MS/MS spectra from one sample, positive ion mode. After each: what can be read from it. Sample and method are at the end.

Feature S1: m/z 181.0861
93.0700 4 C7H9+ (C3H4O3 lost)
95.0855 4
113.9639 10
121.1013 7
131.9745 6
136.0759 9
137.0600 100 C8H9O2+ (C2H4O lost)
138.0634 12
139.0757 4 C8H11O2+ (C2H2O lost)
164.0728 6
Assignment: Ion C10H13O3+, likely [M+H]+ of C10H12O3; structure open. Class: Phenols. Observed at 135 s.

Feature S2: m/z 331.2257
70.0654 43 C4H8N+
72.0810 20 C4H10N+
84.0809 100 C5H10N+
86.0965 42 C5H12N+
110.0726 15
116.0721 13
129.1041 16
130.0865 95 C6H12NO2+
268.1905 25 C15H26NO3+ (CH5NO2 lost)
331.2228 73 precursor
Assignment: Ion C16H31N2O5+, likely [M+H]+ of C16H30N2O5; structure open. Class: Carboxylic acids and derivatives. Observed at 90 s.

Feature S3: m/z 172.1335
56.0500 38 C3H6N+
67.0546 36 C5H7+
69.0702 23 C5H9+
72.0446 26 C3H6NO+
86.0965 20 C5H12N+ (C4H6O2 lost)
89.0710 31
109.1013 76 C8H13+ (CH5NO2 lost)
150.0143 24
154.1227 100 C9H16NO+ (H2O lost)
172.1356 33
Assignment: Composition C9H18NO2+; not identified further. Observed at 134 s.

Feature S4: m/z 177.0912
58.0656 39
76.0219 14
88.0217 17
91.0542 29 C7H7+ (C4H6O2 lost)
117.0714 17
119.0493 100 C8H7O+ (C3H6O lost)
131.0857 32 C10H11+ (CH2O2 lost)
149.0961 54 C10H13O+ (CO lost)
159.0806 21 C11H11O+ (H2O lost)
177.0936 43
Assignment: Composition C11H13O2+; not identified further. Observed at 135 s.

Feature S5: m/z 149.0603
56.0500 26
93.0699 29 C7H9+ (C2O2 lost)
103.0554 43 C8H7+ (CH2O2 lost)
104.0539 25
105.0700 27 C8H9+ (CO2 lost)
121.0650 64 C8H9O+ (CO lost)
122.0208 33
123.0805 45
131.0493 100 C9H7O+ (H2O lost)
149.0600 92 precursor
Assignment: Composition C9H9O2+; not identified further. Observed at 156 s.

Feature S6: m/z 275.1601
61.0400 29
85.0397 36 C3H5N2O+
86.0965 20 C5H12N+
87.0553 16 C3H7N2O+
89.0346 34 C2H5N2O2+
97.1012 14 C7H13+
125.0963 17 C8H13O+
196.1335 36 C11H18NO2+ (CH5NO3 lost)
214.1438 17 C11H20NO3+ (CH3NO2 lost)
275.1598 100 precursor
Assignment: Ion C12H23N2O5+, likely [M+H]+ of C12H22N2O5; structure open. Observed at 124 s.

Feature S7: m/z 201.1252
70.0654 28 C4H8N+
72.0810 26 C4H10N+
84.0818 25 C5H10N+
86.0974 100 C5H12N+
95.0855 61 C7H11+
97.1012 23 C7H13+
123.0806 27 C8H11O+ (CH6N2O2 lost)
140.1073 93 C8H14NO+ (CH3NO2 lost)
158.1201 31
173.1309 22
Assignment: Composition C9H17N2O3+; not identified further. Observed at 108 s.

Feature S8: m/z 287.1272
107.0492 24 C7H7O+
109.0661 6
125.0599 8 C7H9O2+
137.0600 9 C8H9O2+
159.0440 13 C10H7O2+
209.0963 10 C15H13O+ (C2H6O3 lost)
251.1064 60 C17H15O2+ (2 H2O lost)
252.1098 12
269.1168 100 C17H17O3+ (H2O lost)
270.1203 22
Assignment: Ion C17H19O4+, likely [M+H]+ of C17H18O4; structure open. Observed at 161 s.

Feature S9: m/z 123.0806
56.9652 34
79.0180 100 C5H3O+ (C3H8 lost)
79.0544 40 C6H7+ (C2H4O lost)
80.0496 33
81.0700 30 C6H9+ (C2H2O lost)
88.0232 90
95.0492 85 C6H7O+ (C2H4 lost)
95.0856 33 C7H11+ (CO lost)
96.0444 39
123.0819 48 precursor
Assignment: Ion C8H11O+, likely [M+H]+ of C8H10O; structure open. Observed at 114 s.

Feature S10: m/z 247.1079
124.0872 44
130.0655 32 C9H8N+
146.0621 23
159.0917 96 C10H11N2+ (C3H4O3 lost)
187.0881 16 C11H11N2O+ (C2H4O2 lost)
188.0708 100 C11H10NO2+ (C2H5NO lost)
189.0746 21
201.1026 67 C12H13N2O+ (CH2O2 lost)
205.0975 19 C11H13N2O2+ (C2H2O lost)
212.0885 15
Assignment: Tentative: N-Acetyltryptophan (C13H14N2O3, [M+H]+), C(=O)(O)C(Cc1c[nH]c2ccccc12)N=C(C)O, or a close isomer. Belongs to Organic acids and derivatives > Carboxylic acids and derivatives. Observed at 154 s.

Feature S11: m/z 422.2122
70.0654 17 C4H8N+
72.0810 23 C4H10N+
84.0445 30 C4H6NO+
86.0965 100 C5H12N+
110.0727 24
120.0823 16
126.0552 66 C6H8NO2+
136.0763 40 C8H10NO+
188.0734 18
219.1340 26 C9H19N2O4+
Assignment: Composition C17H32N3O9+; not identified further. Another ion of the same compound would help confirm this. Observed at 66 s.

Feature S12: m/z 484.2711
70.0654 16 C4H8N+
72.0811 11 C4H10N+
86.0965 28 C5H12N+
110.0714 24
126.0221 100 C2H8NO3S+
156.0769 14
305.2260 11 C23H29+
323.2368 24 C23H31O+
341.2466 11 C23H33O2+
466.2617 20 C25H40NO5S+ (H2O lost)
Assignment: Ion C25H42NO6S+, likely [M+H]+ of C25H41NO6S; structure open. Class: Steroids and steroid derivatives. Observed at 176 s.

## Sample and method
Species: Mus musculus
Instrument: Q-Exactive
Preparation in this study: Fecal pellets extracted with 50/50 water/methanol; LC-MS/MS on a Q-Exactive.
Extract: 50/50 water/methanol
Genotype: LDLR knockout
Dose: 8 weeks
Setting: On counter
Material: feces
Medium: high-fat diet
Latitude and longitude as deposited: 32.84 N, 117.26 W
Cage: 3
Treatment: room air control
Time: collection 17
Study: Mouse Fecal Metabolites
Accession: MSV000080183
